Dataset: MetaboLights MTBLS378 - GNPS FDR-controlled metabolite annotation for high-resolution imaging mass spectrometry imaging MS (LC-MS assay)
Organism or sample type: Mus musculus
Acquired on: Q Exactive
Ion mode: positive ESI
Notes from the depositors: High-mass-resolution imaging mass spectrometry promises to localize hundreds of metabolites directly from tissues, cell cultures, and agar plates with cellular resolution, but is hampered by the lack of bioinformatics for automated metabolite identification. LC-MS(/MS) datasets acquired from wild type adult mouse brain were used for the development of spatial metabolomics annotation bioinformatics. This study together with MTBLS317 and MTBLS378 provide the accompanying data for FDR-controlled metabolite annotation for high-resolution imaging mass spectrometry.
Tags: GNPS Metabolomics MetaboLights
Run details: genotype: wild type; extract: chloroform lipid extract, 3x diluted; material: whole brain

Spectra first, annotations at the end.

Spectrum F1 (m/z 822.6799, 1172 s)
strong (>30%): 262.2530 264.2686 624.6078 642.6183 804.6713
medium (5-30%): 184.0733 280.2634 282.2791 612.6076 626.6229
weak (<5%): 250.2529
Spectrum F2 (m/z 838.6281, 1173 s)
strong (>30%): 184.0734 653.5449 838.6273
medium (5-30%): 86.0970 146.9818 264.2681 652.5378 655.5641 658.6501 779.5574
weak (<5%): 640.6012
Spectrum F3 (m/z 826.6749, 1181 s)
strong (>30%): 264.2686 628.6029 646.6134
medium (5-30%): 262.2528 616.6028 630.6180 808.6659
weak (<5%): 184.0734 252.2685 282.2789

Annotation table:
F1 (822.6799): Level 3: HexCer 43:3;O2 | C49H91NO8 | [M+H]+. Sum composition; the individual chains are not resolved.
Peaks: m/z 250.2529 C17H32N+; m/z 262.2530 C18H32N+; m/z 264.2686 C18H34N+; m/z 280.2634 C18H34NO+; m/z 282.2791 C18H36NO+; m/z 612.6076 C42H78NO+; m/z 624.6078 C43H78NO+ (loss of C6H14O7); m/z 626.6229 C43H80NO+ (loss of C6H12O7); m/z 642.6183 C43H80NO2+ (loss of C6H12O6); m/z 804.6713 C49H90NO7+ (loss of H2O)
F2 (838.6281): The ion is C46H90NNaO8P+. Another ion of the same compound would help confirm this.
Peaks: m/z 86.0970 C5H12N+; m/z 146.9818 C2H5NaO4P+; m/z 264.2681 C18H34N+; m/z 652.5378 C37H76NNaO4P+ (loss of C9H14O4); m/z 658.6501 C44H84NO2+ (loss of C2H6NaO6P); m/z 779.5574 C43H81NaO8P+ (loss of C3H9N); m/z 838.6273 C46H90NNaO8P+ precursor
F3 (826.6749): C48H92NO9+; most likely C48H91NO9 as [M+H]+. No structure assigned.
Peaks: m/z 252.2685 C17H34N+; m/z 262.2528 C18H32N+; m/z 264.2686 C18H34N+; m/z 282.2789 C18H36NO+; m/z 616.6028 C41H78NO2+; m/z 628.6029 C42H78NO2+ (loss of C6H14O7); m/z 630.6180 C42H80NO2+ (loss of C6H12O7); m/z 646.6134 C42H80NO3+ (loss of C6H12O6); m/z 808.6659 C48H90NO8+ (loss of H2O)
